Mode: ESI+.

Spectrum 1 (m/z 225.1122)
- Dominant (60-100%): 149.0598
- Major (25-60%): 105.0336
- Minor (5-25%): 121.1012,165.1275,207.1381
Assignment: Ion C12H17O4+, likely [M+H]+ of C12H16O4; structure open. Class: Benzene and substituted derivatives. (p = 0.97). RT = 464 s.
Possible structures for C12H16O4 [M+H]+ (probability): 2-(2-methoxyethoxy)ethyl benzoate, COCCOCCOC(=O)c1ccccc1 (48%); other (52%)
Peaks: 149.0598 C9H9O2+; 121.1012 C9H13+; 105.0336 C7H5O+

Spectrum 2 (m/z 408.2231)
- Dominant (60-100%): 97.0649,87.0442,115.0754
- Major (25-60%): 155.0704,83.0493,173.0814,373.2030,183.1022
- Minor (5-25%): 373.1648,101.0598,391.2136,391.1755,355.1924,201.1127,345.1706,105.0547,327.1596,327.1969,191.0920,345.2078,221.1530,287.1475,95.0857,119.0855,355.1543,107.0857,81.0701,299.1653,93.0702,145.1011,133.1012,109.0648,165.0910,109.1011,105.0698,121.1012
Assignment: Ion C18H34NO9+, likely [M+NH4]+ of C18H30O9; structure open. (p = 0.96). RT = 469 s.
Peaks: 221.1530 C14H21O2+; 201.1127 C10H17O4+; 191.0920 C8H15O5+; 183.1022 C10H15O3+; 173.0814 C8H13O4+; 165.0910 C10H13O2+; 155.0704 C8H11O3+; 145.1011 C11H13+; 133.1012 C10H13+; 121.1012 C9H13+; 119.0855 C9H11+; 115.0754 C6H11O2+; 109.1011 C8H13+; 109.0648 C7H9O+; 107.0857 C8H11+; 105.0698 C8H9+; 105.0547 C4H9O3+; 101.0598 C5H9O2+; 97.0649 C6H9O+; 95.0857 C7H11+; 93.0702 C7H9+; 87.0442 C4H7O2+; 83.0493 C5H7O+; 81.0701 C6H9+

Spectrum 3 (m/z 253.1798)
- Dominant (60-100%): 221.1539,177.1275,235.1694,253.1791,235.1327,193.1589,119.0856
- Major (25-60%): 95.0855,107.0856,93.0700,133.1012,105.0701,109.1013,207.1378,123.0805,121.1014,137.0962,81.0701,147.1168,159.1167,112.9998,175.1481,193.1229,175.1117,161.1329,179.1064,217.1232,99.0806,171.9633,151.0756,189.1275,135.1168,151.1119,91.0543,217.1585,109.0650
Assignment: Ion C15H25O3+, likely [M+H]+ of C15H24O3; structure open. (p = 0.86). RT = 475 s.
Peaks: 253.1791 C15H25O3+ precursor; 235.1694 C15H23O2+; 221.1539 C14H21O2+; 217.1585 C15H21O+; 207.1378 C13H19O2+; 193.1589 C13H21O+; 193.1229 C12H17O2+; 189.1275 C13H17O+; 179.1064 C11H15O2+; 177.1275 C12H17O+; 175.1481 C13H19+; 175.1117 C12H15O+; 161.1329 C12H17+; 159.1167 C12H15+; 151.1119 C10H15O+; 151.0756 C9H11O2+; 147.1168 C11H15+; 137.0962 C9H13O+; 135.1168 C10H15+; 133.1012 C10H13+; 123.0805 C8H11O+; 121.1014 C9H13+; 119.0856 C9H11+; 109.1013 C8H13+; 109.0650 C7H9O+; 107.0856 C8H11+; 105.0701 C8H9+; 99.0806 C6H11O+; 95.0855 C7H11+; 93.0700 C7H9+; 91.0543 C7H7+; 81.0701 C6H9+

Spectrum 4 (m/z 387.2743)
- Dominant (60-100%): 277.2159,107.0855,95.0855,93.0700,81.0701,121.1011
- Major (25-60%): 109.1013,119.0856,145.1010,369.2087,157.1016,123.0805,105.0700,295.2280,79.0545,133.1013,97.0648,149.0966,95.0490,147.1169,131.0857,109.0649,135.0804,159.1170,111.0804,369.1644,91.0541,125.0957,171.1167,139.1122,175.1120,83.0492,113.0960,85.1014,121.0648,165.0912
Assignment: Ion formula C21H39O6+; adduct and structure open. (p = 0.97). RT = 470 s.
Peaks: 277.2159 C18H29O2+; 175.1120 C12H15O+; 171.1167 C13H15+; 165.0912 C10H13O2+; 159.1170 C12H15+; 157.1016 C12H13+; 149.0966 C10H13O+; 147.1169 C11H15+; 145.1010 C11H13+; 139.1122 C9H15O+; 135.0804 C9H11O+; 133.1013 C10H13+; 131.0857 C10H11+; 125.0957 C8H13O+; 123.0805 C8H11O+; 121.1011 C9H13+; 121.0648 C8H9O+; 119.0856 C9H11+; 113.0960 C7H13O+; 111.0804 C7H11O+; 109.1013 C8H13+; 109.0649 C7H9O+; 107.0855 C8H11+; 105.0700 C8H9+; 97.0648 C6H9O+; 95.0855 C7H11+; 95.0490 C6H7O+; 93.0700 C7H9+; 91.0541 C7H7+; 85.1014 C6H13+; 83.0492 C5H7O+; 81.0701 C6H9+; 79.0545 C6H7+

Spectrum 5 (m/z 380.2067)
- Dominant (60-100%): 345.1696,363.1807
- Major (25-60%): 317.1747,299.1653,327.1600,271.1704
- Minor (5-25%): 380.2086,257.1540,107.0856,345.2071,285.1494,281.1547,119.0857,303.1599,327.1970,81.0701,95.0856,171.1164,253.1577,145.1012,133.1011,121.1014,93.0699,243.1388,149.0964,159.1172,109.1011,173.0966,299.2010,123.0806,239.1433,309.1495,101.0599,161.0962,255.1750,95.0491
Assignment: Ion C20H30NO6+, likely [M+NH4]+ of C20H26O6; structure open. (p = 0.95). RT = 469 s.
Peaks: 380.2086 C20H30NO6+ precursor; 363.1807 C20H27O6+; 345.1696 C20H25O5+; 327.1600 C20H23O4+; 317.1747 C19H25O4+; 309.1495 C20H21O3+; 303.1599 C18H23O4+; 299.1653 C19H23O3+; 285.1494 C18H21O3+; 281.1547 C19H21O2+; 271.1704 C18H23O2+; 257.1540 C17H21O2+; 255.1750 C18H23O+; 243.1388 C16H19O2+; 239.1433 C17H19O+; 173.0966 C12H13O+; 171.1164 C13H15+; 161.0962 C11H13O+; 159.1172 C12H15+; 149.0964 C10H13O+; 145.1012 C11H13+; 133.1011 C10H13+; 123.0806 C8H11O+; 121.1014 C9H13+; 119.0857 C9H11+; 109.1011 C8H13+; 107.0856 C8H11+; 101.0599 C5H9O2+; 95.0856 C7H11+; 95.0491 C6H7O+; 93.0699 C7H9+; 81.0701 C6H9+

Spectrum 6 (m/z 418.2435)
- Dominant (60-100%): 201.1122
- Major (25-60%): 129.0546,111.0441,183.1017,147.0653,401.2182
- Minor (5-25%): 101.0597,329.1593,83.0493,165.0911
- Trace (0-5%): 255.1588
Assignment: Ion formula C20H36NO8+; adduct and structure open. (p = 1.00). RT = 467 s.
Peaks: 401.2182 C20H33O8+; 329.1593 C16H25O7+; 255.1588 C14H23O4+; 201.1122 C10H17O4+; 183.1017 C10H15O3+; 165.0911 C10H13O2+; 147.0653 C6H11O4+; 129.0546 C6H9O3+; 111.0441 C6H7O2+; 101.0597 C5H9O2+; 83.0493 C5H7O+

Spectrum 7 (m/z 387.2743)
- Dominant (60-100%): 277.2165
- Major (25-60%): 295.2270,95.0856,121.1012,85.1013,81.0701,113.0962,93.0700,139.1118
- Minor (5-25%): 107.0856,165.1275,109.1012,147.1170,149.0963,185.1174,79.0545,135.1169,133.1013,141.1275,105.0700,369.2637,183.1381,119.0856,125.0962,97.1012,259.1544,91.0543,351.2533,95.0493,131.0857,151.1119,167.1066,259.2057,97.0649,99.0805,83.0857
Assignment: Ion formula C21H39O6+; adduct and structure open. (p = 0.97). RT = 464 s.
Peaks: 369.2637 C21H37O5+; 351.2533 C21H35O4+; 295.2270 C18H31O3+; 277.2165 C18H29O2+; 259.2057 C18H27O+; 259.1544 C13H23O5+; 185.1174 C10H17O3+; 183.1381 C11H19O2+; 167.1066 C10H15O2+; 165.1275 C11H17O+; 151.1119 C10H15O+; 149.0963 C10H13O+; 147.1170 C11H15+; 141.1275 C9H17O+; 139.1118 C9H15O+; 135.1169 C10H15+; 133.1013 C10H13+; 131.0857 C10H11+; 125.0962 C8H13O+; 121.1012 C9H13+; 119.0856 C9H11+; 113.0962 C7H13O+; 109.1012 C8H13+; 107.0856 C8H11+; 105.0700 C8H9+; 99.0805 C6H11O+; 97.1012 C7H13+; 97.0649 C6H9O+; 95.0856 C7H11+; 95.0493 C6H7O+; 93.0700 C7H9+; 91.0543 C7H7+; 85.1013 C6H13+; 83.0857 C6H11+; 81.0701 C6H9+; 79.0545 C6H7+

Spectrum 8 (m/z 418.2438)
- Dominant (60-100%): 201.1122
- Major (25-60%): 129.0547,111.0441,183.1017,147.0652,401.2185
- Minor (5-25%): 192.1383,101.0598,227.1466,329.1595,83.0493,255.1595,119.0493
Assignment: Ion formula C20H36NO8+; adduct and structure open. (p = 1.00). RT = 473 s.
Peaks: 329.1595 C16H25O7+; 255.1595 C14H23O4+; 201.1122 C10H17O4+; 192.1383 C12H18NO+; 183.1017 C10H15O3+; 147.0652 C6H11O4+; 129.0547 C6H9O3+; 119.0493 C8H7O+; 111.0441 C6H7O2+; 101.0598 C5H9O2+; 83.0493 C5H7O+

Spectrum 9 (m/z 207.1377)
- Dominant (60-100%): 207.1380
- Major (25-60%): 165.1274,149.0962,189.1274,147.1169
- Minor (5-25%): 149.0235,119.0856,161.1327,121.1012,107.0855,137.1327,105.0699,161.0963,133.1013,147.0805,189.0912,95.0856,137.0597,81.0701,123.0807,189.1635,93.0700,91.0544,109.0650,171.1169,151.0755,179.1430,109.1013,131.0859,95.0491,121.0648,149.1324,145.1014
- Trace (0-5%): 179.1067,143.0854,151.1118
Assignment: Ion formula C13H19O2+; adduct and structure open. (p = 1.00). RT = 474 s.
Peaks: 207.1380 C13H19O2+ precursor; 189.1274 C13H17O+; 179.1430 C12H19O+; 179.1067 C11H15O2+; 171.1169 C13H15+; 165.1274 C11H17O+; 161.1327 C12H17+; 161.0963 C11H13O+; 151.1118 C10H15O+; 151.0755 C9H11O2+; 149.1324 C11H17+; 149.0962 C10H13O+; 147.1169 C11H15+; 147.0805 C10H11O+; 145.1014 C11H13+; 143.0854 C11H11+; 137.1327 C10H17+; 137.0597 C8H9O2+; 133.1013 C10H13+; 131.0859 C10H11+; 123.0807 C8H11O+; 121.1012 C9H13+; 121.0648 C8H9O+; 119.0856 C9H11+; 109.1013 C8H13+; 109.0650 C7H9O+; 107.0855 C8H11+; 105.0699 C8H9+; 95.0856 C7H11+; 95.0491 C6H7O+; 93.0700 C7H9+; 91.0544 C7H7+; 81.0701 C6H9+

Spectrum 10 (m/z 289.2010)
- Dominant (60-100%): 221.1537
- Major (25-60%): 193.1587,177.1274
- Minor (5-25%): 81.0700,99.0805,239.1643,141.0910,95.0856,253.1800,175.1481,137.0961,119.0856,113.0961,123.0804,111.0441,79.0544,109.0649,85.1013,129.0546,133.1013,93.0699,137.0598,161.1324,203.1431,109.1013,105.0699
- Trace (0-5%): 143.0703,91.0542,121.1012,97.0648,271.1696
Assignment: Ion C15H29O5+, likely [M+H]+ of C15H28O5; structure open. (p = 0.99). RT = 466 s.
Peaks: 253.1800 C15H25O3+; 239.1643 C14H23O3+; 221.1537 C14H21O2+; 203.1431 C14H19O+; 193.1587 C13H21O+; 177.1274 C12H17O+; 175.1481 C13H19+; 161.1324 C12H17+; 143.0703 C7H11O3+; 141.0910 C8H13O2+; 137.0961 C9H13O+; 137.0598 C8H9O2+; 133.1013 C10H13+; 129.0546 C6H9O3+; 123.0804 C8H11O+; 121.1012 C9H13+; 119.0856 C9H11+; 113.0961 C7H13O+; 111.0441 C6H7O2+; 109.1013 C8H13+; 109.0649 C7H9O+; 105.0699 C8H9+; 99.0805 C6H11O+; 97.0648 C6H9O+; 95.0856 C7H11+; 93.0699 C7H9+; 91.0542 C7H7+; 85.1013 C6H13+; 81.0700 C6H9+; 79.0544 C6H7+

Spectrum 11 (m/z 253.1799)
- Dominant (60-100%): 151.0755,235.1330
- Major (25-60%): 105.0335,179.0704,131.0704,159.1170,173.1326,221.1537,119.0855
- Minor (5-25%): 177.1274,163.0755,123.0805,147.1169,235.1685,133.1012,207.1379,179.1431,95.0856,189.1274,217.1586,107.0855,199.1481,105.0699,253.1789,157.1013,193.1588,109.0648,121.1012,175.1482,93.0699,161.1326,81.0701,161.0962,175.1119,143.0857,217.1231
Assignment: Ion C15H25O3+, likely [M+H]+ of C15H24O3; structure open. (p = 0.95). RT = 467 s.
Peaks: 253.1789 C15H25O3+ precursor; 235.1685 C15H23O2+; 221.1537 C14H21O2+; 217.1586 C15H21O+; 207.1379 C13H19O2+; 199.1481 C15H19+; 193.1588 C13H21O+; 189.1274 C13H17O+; 179.1431 C12H19O+; 177.1274 C12H17O+; 175.1482 C13H19+; 175.1119 C12H15O+; 173.1326 C13H17+; 161.1326 C12H17+; 159.1170 C12H15+; 157.1013 C12H13+; 151.0755 C9H11O2+; 147.1169 C11H15+; 133.1012 C10H13+; 131.0704 C6H11O3+; 123.0805 C8H11O+; 121.1012 C9H13+; 119.0855 C9H11+; 109.0648 C7H9O+; 107.0855 C8H11+; 105.0699 C8H9+; 105.0335 C7H5O+; 95.0856 C7H11+; 93.0699 C7H9+; 81.0701 C6H9+

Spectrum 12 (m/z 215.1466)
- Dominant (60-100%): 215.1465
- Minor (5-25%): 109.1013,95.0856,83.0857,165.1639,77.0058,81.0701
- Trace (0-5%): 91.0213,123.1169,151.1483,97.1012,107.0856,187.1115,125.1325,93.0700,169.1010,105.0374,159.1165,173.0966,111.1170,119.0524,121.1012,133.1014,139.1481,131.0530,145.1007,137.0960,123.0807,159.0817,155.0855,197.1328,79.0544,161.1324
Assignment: Ion C12H23OS+, likely [M+H]+ of C12H22OS; structure open. (p = 0.91). RT = 480 s.
Peaks: 215.1465 C12H23OS+ precursor; 165.1639 C12H21+; 161.1324 C12H17+; 151.1483 C11H19+; 139.1481 C10H19+; 137.0960 C9H13O+; 133.1014 C10H13+; 131.0530 C6H11OS+; 125.1325 C9H17+; 123.1169 C9H15+; 123.0807 C8H11O+; 121.1012 C9H13+; 119.0524 C5H11OS+; 111.1170 C8H15+; 109.1013 C8H13+; 107.0856 C8H11+; 105.0374 C4H9OS+; 97.1012 C7H13+; 95.0856 C7H11+; 93.0700 C7H9+; 91.0213 C3H7OS+; 83.0857 C6H11+; 81.0701 C6H9+; 79.0544 C6H7+; 77.0058 C2H5OS+

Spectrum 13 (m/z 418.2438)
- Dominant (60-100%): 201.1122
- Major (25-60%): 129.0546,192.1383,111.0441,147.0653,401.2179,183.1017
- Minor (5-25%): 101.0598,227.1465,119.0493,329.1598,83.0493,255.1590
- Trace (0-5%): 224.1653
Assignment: Ion formula C20H36NO8+; adduct and structure open. (p = 1.00). RT = 479 s.
Peaks: 401.2179 C20H33O8+; 329.1598 C16H25O7+; 255.1590 C14H23O4+; 224.1653 C13H22NO2+; 201.1122 C10H17O4+; 192.1383 C12H18NO+; 183.1017 C10H15O3+; 147.0653 C6H11O4+; 129.0546 C6H9O3+; 119.0493 C8H7O+; 111.0441 C6H7O2+; 101.0598 C5H9O2+; 83.0493 C5H7O+

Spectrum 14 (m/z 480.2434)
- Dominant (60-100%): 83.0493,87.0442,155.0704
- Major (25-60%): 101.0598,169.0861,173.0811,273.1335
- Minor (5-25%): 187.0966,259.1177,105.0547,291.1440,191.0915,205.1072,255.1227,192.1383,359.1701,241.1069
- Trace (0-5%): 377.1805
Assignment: Ion C21H38NO11+, likely [M+NH4]+ of C21H34O11; structure open. Class: Carboxylic acids and derivatives. (p = 1.00). RT = 475 s.
Peaks: 377.1805 C17H29O9+; 359.1701 C17H27O8+; 291.1440 C13H23O7+; 273.1335 C13H21O6+; 259.1177 C12H19O6+; 255.1227 C13H19O5+; 241.1069 C12H17O5+; 205.1072 C9H17O5+; 192.1383 C12H18NO+; 191.0915 C8H15O5+; 187.0966 C9H15O4+; 173.0811 C8H13O4+; 169.0861 C9H13O3+; 155.0704 C8H11O3+; 105.0547 C4H9O3+; 101.0598 C5H9O2+; 87.0442 C4H7O2+; 83.0493 C5H7O+

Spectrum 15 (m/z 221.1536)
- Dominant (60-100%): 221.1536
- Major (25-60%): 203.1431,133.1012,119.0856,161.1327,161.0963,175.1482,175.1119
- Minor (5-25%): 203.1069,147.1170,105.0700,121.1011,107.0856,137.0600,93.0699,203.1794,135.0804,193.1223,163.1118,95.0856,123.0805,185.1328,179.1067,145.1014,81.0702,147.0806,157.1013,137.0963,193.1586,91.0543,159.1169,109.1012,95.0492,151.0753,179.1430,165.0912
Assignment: Ion formula C14H21O2+; adduct and structure open. (p = 0.99). RT = 482 s.
Peaks: 221.1536 C14H21O2+ precursor; 203.1431 C14H19O+; 193.1586 C13H21O+; 193.1223 C12H17O2+; 185.1328 C14H17+; 179.1430 C12H19O+; 179.1067 C11H15O2+; 175.1482 C13H19+; 175.1119 C12H15O+; 165.0912 C10H13O2+; 163.1118 C11H15O+; 161.1327 C12H17+; 161.0963 C11H13O+; 159.1169 C12H15+; 157.1013 C12H13+; 151.0753 C9H11O2+; 147.1170 C11H15+; 147.0806 C10H11O+; 145.1014 C11H13+; 137.0963 C9H13O+; 137.0600 C8H9O2+; 135.0804 C9H11O+; 133.1012 C10H13+; 123.0805 C8H11O+; 121.1011 C9H13+; 119.0856 C9H11+; 109.1012 C8H13+; 107.0856 C8H11+; 105.0700 C8H9+; 95.0856 C7H11+; 95.0492 C6H7O+; 93.0699 C7H9+; 91.0543 C7H7+; 81.0702 C6H9+

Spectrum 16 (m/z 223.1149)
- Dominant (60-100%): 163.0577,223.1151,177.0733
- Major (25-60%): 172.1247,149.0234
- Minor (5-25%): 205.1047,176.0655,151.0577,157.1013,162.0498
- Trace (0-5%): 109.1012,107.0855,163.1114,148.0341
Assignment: Ion C13H19OS+, likely [M+H]+ of C13H18OS; structure open. Class: Thiophenols. (p = 0.91). RT = 479 s.
Peaks: 223.1151 C13H19OS+ precursor; 205.1047 C13H17S+; 177.0733 C11H13S+; 176.0655 C11H12S+•; 172.1247 C13H16+•; 163.1114 C11H15O+; 163.0577 C10H11S+; 157.1013 C12H13+; 151.0577 C9H11S+; 109.1012 C8H13+; 107.0855 C8H11+

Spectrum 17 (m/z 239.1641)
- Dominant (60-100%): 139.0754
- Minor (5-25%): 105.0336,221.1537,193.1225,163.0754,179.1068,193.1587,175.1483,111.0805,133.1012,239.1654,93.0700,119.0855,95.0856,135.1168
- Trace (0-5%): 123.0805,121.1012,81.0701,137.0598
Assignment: Ion formula C14H23O3+; adduct and structure open. (p = 1.00). RT = 482 s.
Peaks: 239.1654 C14H23O3+ precursor; 221.1537 C14H21O2+; 193.1587 C13H21O+; 193.1225 C12H17O2+; 179.1068 C11H15O2+; 175.1483 C13H19+; 139.0754 C8H11O2+; 137.0598 C8H9O2+; 135.1168 C10H15+; 133.1012 C10H13+; 123.0805 C8H11O+; 121.1012 C9H13+; 119.0855 C9H11+; 111.0805 C7H11O+; 105.0336 C7H5O+; 95.0856 C7H11+; 93.0700 C7H9+; 81.0701 C6H9+

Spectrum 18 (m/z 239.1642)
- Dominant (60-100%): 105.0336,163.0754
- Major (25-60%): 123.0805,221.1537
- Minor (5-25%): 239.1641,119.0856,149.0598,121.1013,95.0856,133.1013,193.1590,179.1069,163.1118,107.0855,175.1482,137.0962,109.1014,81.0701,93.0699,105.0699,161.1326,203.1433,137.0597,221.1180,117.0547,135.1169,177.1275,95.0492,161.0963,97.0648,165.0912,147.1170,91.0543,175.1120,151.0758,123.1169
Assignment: Ion formula C14H23O3+; adduct and structure open. (p = 1.00). RT = 471 s.
Peaks: 239.1641 C14H23O3+ precursor; 221.1537 C14H21O2+; 203.1433 C14H19O+; 193.1590 C13H21O+; 179.1069 C11H15O2+; 177.1275 C12H17O+; 175.1482 C13H19+; 175.1120 C12H15O+; 165.0912 C10H13O2+; 163.1118 C11H15O+; 161.1326 C12H17+; 161.0963 C11H13O+; 151.0758 C9H11O2+; 147.1170 C11H15+; 137.0962 C9H13O+; 137.0597 C8H9O2+; 135.1169 C10H15+; 133.1013 C10H13+; 123.1169 C9H15+; 123.0805 C8H11O+; 121.1013 C9H13+; 119.0856 C9H11+; 117.0547 C5H9O3+; 109.1014 C8H13+; 107.0855 C8H11+; 105.0699 C8H9+; 105.0336 C7H5O+; 97.0648 C6H9O+; 95.0856 C7H11+; 95.0492 C6H7O+; 93.0699 C7H9+; 91.0543 C7H7+; 81.0701 C6H9+

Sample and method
Source given for the study: environmental samples
Acquired on: Q Exactive
Study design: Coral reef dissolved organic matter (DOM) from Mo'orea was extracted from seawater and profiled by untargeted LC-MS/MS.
Method: Q Exactive LC-MS/MS, PPL extract
Setting: coral reef, Mo'orea
Material: seawater DOM (PPL extract)
Project: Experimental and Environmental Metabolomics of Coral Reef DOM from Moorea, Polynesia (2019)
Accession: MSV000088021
